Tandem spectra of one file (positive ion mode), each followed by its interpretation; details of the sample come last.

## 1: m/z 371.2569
(95.085,11) = C7H11+
(105.070,10) = C8H9+
(145.101,10) = C11H13+
(155.085,13) = C12H11+
(157.101,13) = C12H13+
(159.117,12) = C12H15+
(169.101,11) = C13H13+
(183.117,11) = C14H15+ (loss of C10H20O3)
(197.132,19) = C15H17+ (loss of C9H18O3)
(211.148,12) = C16H19+ (loss of C8H16O3)
(311.200,11) = C21H27O2+ (loss of C3H8O)
(335.237,25) = C24H31O+ (loss of 2 H2O)
(353.247,78) = C24H33O2+ (loss of H2O)
(371.258,100) = precursor
ID: The ion is C24H35O3+. Likely class: Steroids and steroid derivatives. (p = 1.00). Eluted at 2.6 min.

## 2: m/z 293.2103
(55.055,14) = C4H7+
(67.055,18) = C5H7+
(69.070,9) = C5H9+
(79.055,14) = C6H7+
(81.070,22) = C6H9+
(91.055,10) = C7H7+
(93.070,15) = C7H9+
(95.050,30) = C6H7O+ (loss of C12H22O2)
(95.086,16) = C7H11+ (loss of C11H18O3)
(107.086,9) = C8H11+ (loss of C10H18O3)
(151.112,10) = C10H15O+ (loss of C8H14O2)
(223.133,10) = C13H19O3+ (loss of C5H10)
(275.200,24) = C18H27O2+ (loss of H2O)
(293.211,100) = precursor
ID: The ion is C18H29O3+. Likely class: Fatty Acyls. (p = 1.00). Eluted at 2.6 min.

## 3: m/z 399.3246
(69.070,10) = C5H9+
(81.070,7) = C6H9+
(95.086,9) = C7H11+
(145.101,12) = C11H13+
(147.080,7) = C10H11O+
(158.073,7)
(173.096,100) = C12H13O+
(175.112,24) = C12H15O+
(184.073,8)
(191.107,77) = C12H15O2+
(213.127,8) = C15H17O+ (loss of C12H26O)
(241.158,6) = C17H21O+ (loss of C10H22O)
(381.315,45) = C27H41O+ (loss of H2O)
(399.325,80) = precursor
ID: C27H43O2+; most likely C27H42O2 as [M+H]+. No structure assigned. (p = 0.84). Eluted at 3.3 min.
Possible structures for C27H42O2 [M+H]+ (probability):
0.44 CC(C)CCCC(C)C1CCC2C3=C(CCC21C)C1(C)CCC(O)CC1=CC3=O
0.07 CC1=C(C=CC2=CCCC3(C)C2CCC3C(C)CCCC(C)C)CC(O)CC1=O
0.49 none of these

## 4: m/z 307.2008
(55.055,9) = C4H7+
(83.086,10) = C6H11+
(122.097,72) = C8H12N+ (loss of C9H15NO3)
(126.091,8) = C7H12NO+ (loss of C10H15NO2)
(164.107,14) = C10H14NO+ (loss of C7H13NO2)
(182.117,100) = C10H16NO2+ (loss of C7H11NO)
(247.180,19) = C15H23N2O+ (loss of C2H4O2)
(307.201,26) = precursor
ID: Best ion formula, uncertain: C17H27N2O3+. (p = 0.51). Eluted at 2.5 min.

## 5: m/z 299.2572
(55.055,61) = C4H7+
(57.071,30) = C4H9+
(67.055,47) = C5H7+
(69.071,100) = C5H9+
(81.070,66) = C6H9+
(83.086,76) = C6H11+
(93.070,26) = C7H9+
(95.086,70) = C7H11+
(97.102,59) = C7H13+
(109.101,40) = C8H13+ (loss of C10H22O3)
(111.117,31) = C8H15+ (loss of C10H20O3)
(121.101,26) = C9H13+ (loss of C9H22O3)
(245.227,24) = C18H29+ (loss of 3 H2O)
(263.236,32)
ID: The ion is C18H35O3+. (p = 1.00). Eluted at 3.0 min.

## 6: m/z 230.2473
(55.055,4) = C4H7+ (loss of C10H25NO)
(57.071,7) = C4H9+ (loss of C10H23NO)
(58.066,60) = C3H8N+ (loss of C11H24O)
(62.061,5) = C2H8NO+ (loss of C12H24)
(69.071,6) = C5H9+ (loss of C9H23NO)
(71.086,7) = C5H11+ (loss of C9H21NO)
(72.081,6) = C4H10N+ (loss of C10H22O)
(76.076,5) = C3H10NO+ (loss of C11H22)
(83.086,6) = C6H11+ (loss of C8H21NO)
(86.006,9)
(132.012,7)
(166.159,5)
(212.165,21)
(230.248,100) = precursor
ID: The ion is C14H32NO+. (p = 0.97). Eluted at 2.8 min.

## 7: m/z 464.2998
(76.040,36) = C2H6NO2+
(95.086,15) = C7H11+
(105.070,14) = C8H9+
(119.086,21) = C9H11+
(133.101,16) = C10H13+
(157.101,17) = C12H13+
(159.117,14) = C12H15+
(209.133,15) = C16H17+
(317.226,14)
(335.236,58) = C24H31O+ (loss of C2H11NO5)
(353.247,46) = C24H33O2+ (loss of C2H9NO4)
(410.268,33)
(428.279,100) = C26H38NO4+ (loss of 2 H2O)
(446.291,48) = C26H40NO5+ (loss of H2O)
ID: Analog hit: glycocholic acid | CC(CCC(=O)NCC(=O)O)C1CCC2C3C(O)CC4CC(O)CCC4(C)C3CC(O)C12C | [M+H-H2O]+ | delta +15.9949 | +O. 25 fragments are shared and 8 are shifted. That gives C26H42NO6+. Suggests an extra oxygen (hydroxylated or oxidized form). The formula is firmer than the structure. Eluted at 2.5 min.

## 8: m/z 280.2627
(55.055,43) = C4H7+
(57.071,21) = C4H9+
(67.055,56) = C5H7+
(69.070,70) = C5H9+
(81.070,81) = C6H9+ (loss of C12H25NO)
(83.086,41) = C6H11+ (loss of C12H23NO)
(93.070,21) = C7H9+ (loss of C11H25NO)
(95.086,88) = C7H11+ (loss of C11H23NO)
(97.102,26) = C7H13+ (loss of C11H21NO)
(109.101,45) = C8H13+ (loss of C10H21NO)
(123.117,23) = C9H15+ (loss of C9H19NO)
(245.226,46) = C18H29+ (loss of H2O + NH3)
(263.237,72) = C18H31O+ (loss of NH3)
(280.263,100) = precursor
ID: The ion is C18H34NO+. (p = 1.00). Eluted at 3.1 min.

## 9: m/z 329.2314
(55.055,19) = C4H7+
(67.055,32) = C5H7+
(79.055,22) = C6H7+
(81.070,38) = C6H9+
(91.055,20) = C7H7+
(93.070,24) = C7H9+
(95.086,31) = C7H11+
(107.086,18) = C8H11+
(109.101,18) = C8H13+
(121.101,20) = C9H13+
(148.075,22)
(275.200,35)
(293.211,100) = C18H29O3+ (loss of 2 H2O)
(311.222,22) = C18H31O4+ (loss of H2O)
ID: The ion is C18H33O5+. Likely class: Fatty Acyls. (p = 1.00). Eluted at 2.6 min.

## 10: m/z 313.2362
(55.055,22) = C4H7+
(67.055,35) = C5H7+
(71.086,33) = C5H11+
(81.070,31) = C6H9+
(91.055,35) = C7H7+
(93.070,25) = C7H9+
(95.086,21) = C7H11+
(99.081,21) = C6H11O+
(107.086,21) = C8H11+
(119.086,37) = C9H11+ (loss of C9H22O4)
(133.101,85) = C10H13+ (loss of C8H20O4)
(141.127,42) = C9H17O+ (loss of C9H16O3)
(277.217,50) = C18H29O2+ (loss of 2 H2O)
(295.227,100) = C18H31O3+ (loss of H2O)
ID: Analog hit: FA 18:3;O | [M+H]+ | delta +18.0106 | +H2O. 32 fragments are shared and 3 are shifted. That gives C18H33O4+. The link is tentative. Eluted at 2.7 min.

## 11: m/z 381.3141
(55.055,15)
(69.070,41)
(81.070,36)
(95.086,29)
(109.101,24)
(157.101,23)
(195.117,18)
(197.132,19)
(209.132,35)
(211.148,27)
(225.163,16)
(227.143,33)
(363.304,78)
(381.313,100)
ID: Unknown. Eluted at 3.3 min.

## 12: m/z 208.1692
(55.055,24) = C4H7+ (loss of C9H15NO)
(57.071,20) = C4H9+ (loss of C9H13NO)
(67.055,28) = C5H7+ (loss of C8H15NO)
(79.055,36) = C6H7+ (loss of C7H15NO)
(81.070,44) = C6H9+ (loss of C7H13NO)
(82.066,21) = C5H8N+ (loss of C8H14O)
(93.070,35) = C7H9+ (loss of C6H13NO)
(95.086,28) = C7H11+ (loss of C6H11NO)
(96.081,27) = C6H10N+ (loss of C7H12O)
(107.086,31) = C8H11+ (loss of C5H11NO)
(110.097,31) = C7H12N+ (loss of C6H10O)
(124.112,42) = C8H14N+ (loss of C5H8O)
(138.128,22) = C9H16N+ (loss of C4H6O)
(180.175,100) = C12H22N+ (loss of CO)
ID: The ion is C13H22NO+. (p = 0.97). Eluted at 2.6 min.

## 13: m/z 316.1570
(56.050,8) = C3H6N+
(58.996,8) = C2H3S+
(67.055,11) = C5H7+
(79.055,9) = C6H7+
(81.070,14) = C6H9+
(86.006,16) = C3H4NS+
(91.055,10) = C7H7+
(93.070,11) = C7H9+
(97.011,9) = C5H5S+
(132.011,21) = C4H6NO2S+ (loss of C11H20O2)
(133.101,10) = C10H13+ (loss of C5H13NO4S)
(270.152,11) = C14H24NO2S+ (loss of CH2O2)
(298.147,14) = C15H24NO3S+ (loss of H2O)
(316.157,100) = precursor
ID: C15H26NO4S+; most likely C15H25NO4S as [M+H]+. No structure assigned. (p = 0.78). Eluted at 2.5 min.
Possible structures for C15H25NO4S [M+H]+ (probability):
0.11 O=C(O)CCCCCCC=CCCC1NC(C(=O)O)CS1 (in silico)
0.89 none of these

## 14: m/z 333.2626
(55.055,24) = C4H7+
(67.055,70) = C5H7+
(69.070,28) = C5H9+
(79.055,30) = C6H7+
(81.070,97) = C6H9+
(91.055,21) = C7H7+
(93.070,31) = C7H9+
(95.086,75) = C7H11+
(107.086,25) = C8H11+
(109.102,35) = C8H13+
(121.101,25) = C9H13+
(137.046,29)
(261.221,24) = C18H29O+ (loss of H8O4)
(279.232,100) = C18H31O2+ (loss of 3 H2O)
ID: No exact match. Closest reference: 13,14-dihydro Prostaglandin F1-alpha, CCCCCC(O)CCC1C(O)CC(O)C1CCCCCCC(=O)O ([M+H]+ 359.2792), shifted by -26.0157 (-C2H2). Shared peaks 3, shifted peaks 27. That gives C18H36O5 ([M+H]+). Reads as C2H2 fewer. The formula is firmer than the structure. Eluted at 2.6 min.

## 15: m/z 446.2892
(76.040,35) = C2H6NO2+
(81.070,16) = C6H9+
(93.070,14) = C7H9+
(95.086,17) = C7H11+
(105.070,16) = C8H9+
(107.086,14) = C8H11+
(145.101,19) = C11H13+
(157.101,14) = C12H13+
(158.081,17) = C7H12NO3+
(335.237,47) = C24H31O+ (loss of C2H9NO4)
(353.247,34) = C24H33O2+ (loss of C2H7NO3)
(410.269,38) = C26H36NO3+ (loss of 2 H2O)
(428.279,100) = C26H38NO4+ (loss of H2O)
(446.289,36) = precursor
ID: Level 3: related to the [M+H-H2O]+ ion of glycohyocholic acid, CC(CCC(=O)NCC(=O)O)C1CCC2C3C(O)C(O)C4CC(O)CCC4(C)C3CCC12C, with -H2 (-2.0157 Da). 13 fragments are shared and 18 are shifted. Ion formula C26H40NO5+. The scaffold is a hypothesis. Eluted at 2.6 min.

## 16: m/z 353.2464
(143.085,29) = C11H11+
(145.101,12) = C11H13+
(157.101,15) = C12H13+ (loss of C12H20O2)
(169.101,15) = C13H13+ (loss of C11H20O2)
(183.117,13) = C14H15+ (loss of C10H18O2)
(225.163,12) = C17H21+ (loss of C7H12O2)
(235.148,25) = C18H19+ (loss of C6H14O2)
(245.153,11) = C16H21O2+ (loss of C8H12)
(253.158,18) = C18H21O+ (loss of C6H12O)
(271.169,39) = C18H23O2+ (loss of C6H10)
(297.184,15) = C20H25O2+ (loss of C4H8)
(317.226,13) = C24H29+ (loss of 2 H2O)
(335.236,29) = C24H31O+ (loss of H2O)
(353.248,100) = precursor
ID: The ion is C24H33O2+. Likely class: Steroids and steroid derivatives. Possibly formed in the source. (p = 0.99). Eluted at 2.6 min.

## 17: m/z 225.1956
(55.055,7) = C4H7+ (loss of C9H18N2O)
(57.071,2)
(61.040,14)
(81.070,3)
(83.086,14) = C6H11+ (loss of C7H14N2O)
(95.086,2)
(100.112,30) = C6H14N+ (loss of C7H11NO)
(109.101,1)
(143.118,10) = C7H15N2O+ (loss of C6H10)
(183.117,2)
(207.137,1)
(225.196,100) = precursor
ID: Level 3: C13H24N2O | [M+H]+ | Dicyclohexylurea or isomer | O=C(NC1CCCCC1)NC1CCCCC1. Eluted at 2.7 min.

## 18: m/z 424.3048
(93.070,10) = C7H9+
(95.086,12) = C7H11+
(105.070,12) = C8H9+
(107.086,10) = C8H11+
(143.086,13) = C11H11+
(145.101,10) = C11H13+
(157.102,11) = C12H13+
(159.117,10) = C12H15+
(266.172,12)
(335.236,19) = C24H31O+ (loss of H11NO4)
(353.247,100) = C24H33O2+ (loss of H9NO3)
(371.258,85) = C24H35O3+ (loss of 2 H2O + NH3)
(389.268,27) = C24H37O4+ (loss of H2O + NH3)
(424.301,19)
ID: The ion is C24H42NO5+. (p = 1.00). Eluted at 2.6 min.

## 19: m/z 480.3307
(81.070,13) = C6H9+
(90.055,46) = C3H8NO2+
(95.086,13) = C7H11+
(105.070,12) = C8H9+
(145.101,11) = C11H13+
(159.117,13) = C12H15+
(172.097,12) = C8H14NO3+
(209.132,16) = C16H17+
(213.163,12) = C16H21+
(319.241,17)
(337.252,25)
(426.300,100) = C27H40NO3+ (loss of 3 H2O)
(444.311,39) = C27H42NO4+ (loss of 2 H2O)
(462.323,17) = C27H44NO5+ (loss of H2O)
ID: Ala-CA, CC(NC(=O)CCC(C)C1CCC2C3C(O)CC4CC(O)CCC4(C)C3CC(O)C12C)C(=O)O or a close isomer (C27H45NO6, [M+H]+). (p = 0.91). Eluted at 2.6 min.
Possible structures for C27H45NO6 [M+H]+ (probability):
0.17 Ala-CA, CC(NC(=O)CCC(C)C1CCC2C3C(O)CC4CC(O)CCC4(C)C3CC(O)C12C)C(=O)O
0.03 CC(CCC(=O)NCCC(=O)O)C1CCC2C3C(O)CC4CC(O)CCC4(C)C3CC(O)C12C
0.80 none of these

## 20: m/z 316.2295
(55.055,12) = C4H7+
(57.071,11) = C4H9+
(58.996,14) = C2H3S+
(67.055,10) = C5H7+
(69.071,17) = C5H9+
(81.070,12) = C6H9+
(83.086,11) = C6H11+
(86.097,9) = C5H12N+
(87.027,13) = C4H7S+
(95.086,12) = C7H11+
(212.237,20) = C14H30N+ (loss of C3H4O2S)
(270.225,9) = C16H32NS+ (loss of CH2O2)
(299.203,15) = C17H31O2S+ (loss of NH3)
(316.230,100) = precursor
ID: C17H34NO2S+; most likely C17H33NO2S as [M+H]+. No structure assigned. Likely class: Carboxylic acids and derivatives. (p = 0.94). Eluted at 3.0 min.
Possible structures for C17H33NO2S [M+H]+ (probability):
0.42 2-tridecyl-1,3-thiazolidine-4-carboxylic acid, CCCCCCCCCCCCCC1NC(C(=O)O)CS1
0.58 none of these

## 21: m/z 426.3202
(81.070,8) = C6H9+
(95.086,8) = C7H11+
(105.070,8) = C8H9+
(107.086,8) = C8H11+
(119.086,8) = C9H11+
(133.101,7) = C10H13+
(145.101,10) = C11H13+
(147.117,7) = C11H15+
(159.117,11) = C12H15+
(185.133,6) = C14H17+
(199.148,7) = C15H19+
(213.164,10) = C16H21+
(355.263,100) = C24H35O2+ (loss of H9NO3)
(373.273,50) = C24H37O3+ (loss of 2 H2O + NH3)
ID: cholic acid, C24H40O5, [M+NH4]+, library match (level 2). SMILES CC(CCC(=O)O)C1CCC2C3C(O)CC4CC(O)CCC4(C)C3CC(O)C12C. Eluted at 2.7 min.

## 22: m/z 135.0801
(79.055,10) = C6H7+ (loss of C3H4O)
(91.055,23) = C7H7+ (loss of C2H4O)
(93.070,10) = C7H9+ (loss of C2H2O)
(105.070,15) = C8H9+ (loss of CH2O)
(107.086,100) = C8H11+ (loss of CO)
(109.065,8) = C7H9O+ (loss of C2H2)
(119.086,9)
(135.081,12) = precursor
ID: The ion is C9H11O+. Possibly formed in the source. (p = 1.00). Eluted at 2.8 min.

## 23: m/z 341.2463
(81.070,10) = C6H9+
(93.070,10) = C7H9+
(95.086,9) = C7H11+
(105.070,13) = C8H9+
(107.086,11) = C8H11+
(119.086,10) = C9H11+
(145.101,9) = C11H13+ (loss of C12H20O2)
(159.117,12) = C12H15+ (loss of C11H18O2)
(171.117,14) = C13H15+ (loss of C10H18O2)
(199.148,9) = C15H19+ (loss of C8H14O2)
(213.164,9) = C16H21+ (loss of C7H12O2)
(281.226,10)
(323.237,9) = C23H31O+ (loss of H2O)
(341.247,100) = precursor
ID: The ion is C23H33O2+. Likely class: Steroids and steroid derivatives. (p = 1.00). Eluted at 2.6 min.

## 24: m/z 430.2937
(76.040,34) = C2H6NO2+
(95.086,14) = C7H11+
(105.070,16) = C8H9+
(107.086,16) = C8H11+
(119.086,13) = C9H11+
(133.101,12) = C10H13+
(145.101,13) = C11H13+
(158.081,17) = C7H12NO3+ (*C(C)CCC(=O)NCC(=O)O)
(159.117,15) = C12H15+
(199.148,15) = C15H19+
(213.164,13) = C16H21+
(319.242,16) = C24H31+ (loss of C2H9NO4)
(337.252,35)
(412.284,100) = C26H38NO3+ (loss of H2O)
ID: glycocholic acid, C26H43NO6, [M+H-2H2O]+, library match (level 2). SMILES CC(CCC(=O)NCC(=O)O)C1CCC2C3C(O)CC4CC(O)CCC4(C)C3CC(O)C12C. Eluted at 2.7 min.

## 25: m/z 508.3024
(55.055,13) = C4H7+
(60.082,7) = C3H10N+
(67.055,9) = C5H7+
(69.071,18) = C5H9+
(81.070,9) = C6H9+
(83.086,12) = C6H11+
(86.097,20) = C5H12N+
(95.086,10) = C7H11+
(97.101,6) = C7H13+
(104.107,75) = C5H14NO+
(121.101,6) = C9H13+
(125.000,12) = C2H6O4P+
(184.073,14) = C5H15NO4P+
(367.284,100) = C22H39O4+ (loss of C2H8NO4P)
ID: The ion is C24H47NO8P+. (p = 0.98). Eluted at 3.0 min.

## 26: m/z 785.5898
(81.070,14) = C6H9+
(93.070,9) = C7H9+
(95.086,14) = C7H11+
(107.086,12) = C8H11+
(109.101,9) = C8H13+
(119.086,8) = C9H11+
(121.101,10) = C9H13+
(133.101,9) = C10H13+
(135.117,11) = C10H15+
(147.117,9) = C11H15+
(161.132,8) = C12H17+
(215.179,8) = C16H23+
(339.268,11) = C24H35O+
(357.278,100) = C24H37O2+
ID: The ion is C48H81O8+. (p = 1.00). Eluted at 2.8 min.
Possible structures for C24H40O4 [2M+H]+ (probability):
0.30 Deoxycholic acid, CC(CCC(=O)O)C1CCC2C3CCC4CC(O)CCC4(C)C3CC(O)C12C
0.04 ChenoDeoxyCholic acid, CC(CCC(=O)O)C1CCC2C3C(O)CC4CC(O)CCC4(C)C3CCC12C
0.66 none of these

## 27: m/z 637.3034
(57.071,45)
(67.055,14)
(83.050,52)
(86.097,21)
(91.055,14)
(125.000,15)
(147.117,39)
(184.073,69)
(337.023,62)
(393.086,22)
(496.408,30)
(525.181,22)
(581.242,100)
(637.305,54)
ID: Unknown. Eluted at 3.3 min.

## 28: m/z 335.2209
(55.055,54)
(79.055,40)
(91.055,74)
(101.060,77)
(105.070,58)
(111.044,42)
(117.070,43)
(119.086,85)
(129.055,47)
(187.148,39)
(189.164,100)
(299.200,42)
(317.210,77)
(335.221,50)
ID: Unassigned. Eluted at 2.5 min.

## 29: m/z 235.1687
(57.071,32) = C4H9+ (loss of C11H14O2)
(123.044,2) = C7H7O2+ (loss of C8H16)
(179.107,24) = C11H15O2+ (loss of C4H8)
(235.169,100) = precursor
ID: The ion is C15H23O2+. (p = 1.00). Eluted at 3.0 min.

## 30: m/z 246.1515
(55.055,12) = C4H7+ (loss of C8H17NO2S)
(58.996,23) = C2H3S+ (loss of C10H21NO2)
(67.055,15) = C5H7+ (loss of C7H17NO2S)
(69.070,18) = C5H9+ (loss of C7H15NO2S)
(76.022,10) = C2H6NS+ (loss of C10H18O2)
(81.070,26) = C6H9+ (loss of C6H15NO2S)
(83.086,10) = C6H11+ (loss of C6H13NO2S)
(86.990,12) = C3H3OS+ (loss of C9H21NO)
(87.027,19) = C4H7S+ (loss of C8H17NO2)
(101.042,8) = C5H9S+ (loss of C7H15NO2)
(142.159,36) = C9H20N+ (loss of C3H4O2S)
(200.147,16) = C11H22NS+ (loss of CH2O2)
(229.125,45) = C12H21O2S+ (loss of NH3)
(246.152,100) = precursor
ID: The ion is C12H24NO2S+. (p = 1.00). Eluted at 2.6 min.

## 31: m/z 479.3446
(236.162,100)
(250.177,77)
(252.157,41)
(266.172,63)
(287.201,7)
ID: Not annotated. Eluted at 2.7 min.

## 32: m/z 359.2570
(81.070,9) = C6H9+
(93.070,9) = C7H9+
(105.070,11) = C8H9+
(107.086,10) = C8H11+
(119.086,10) = C9H11+
(145.101,9) = C11H13+
(159.117,11) = C12H15+
(171.117,18) = C13H15+ (loss of C10H20O3)
(199.148,11) = C15H19+ (loss of C8H16O3)
(213.163,9) = C16H21+ (loss of C7H14O3)
(281.226,11)
(323.236,13) = C23H31O+ (loss of 2 H2O)
(341.247,100) = C23H33O2+ (loss of H2O)
(359.258,20) = precursor
ID: The ion is C23H35O3+. (p = 1.00). Eluted at 2.6 min.

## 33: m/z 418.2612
(57.071,17) = C4H9+
(67.055,24) = C5H7+
(69.070,19) = C5H9+
(76.022,17) = C2H6NS+
(81.070,30) = C6H9+
(83.086,19) = C6H11+
(87.027,20) = C4H7S+
(93.070,17) = C7H9+
(95.086,27) = C7H11+
(109.101,17) = C8H13+
(122.027,92) = C3H8NO2S+
(169.122,17) = C10H17O2+
(279.231,100) = C18H31O2+ (loss of C3H9NO3S)
(297.242,38) = C18H33O3+ (loss of C3H7NO2S)
ID: C21H40NO5S+; most likely C21H39NO5S as [M+H]+. No structure assigned. (p = 0.89). Eluted at 2.7 min.

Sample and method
Species: Golden Syrian hamster
Mass spectrometer: Q Exactive Plus
Preparation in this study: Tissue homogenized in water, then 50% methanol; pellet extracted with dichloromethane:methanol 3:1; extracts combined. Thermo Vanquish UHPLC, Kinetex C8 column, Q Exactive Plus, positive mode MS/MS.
Material: gut
Treatment: no antibiotics
Method: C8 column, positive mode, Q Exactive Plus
Health: uninfected
Dataset: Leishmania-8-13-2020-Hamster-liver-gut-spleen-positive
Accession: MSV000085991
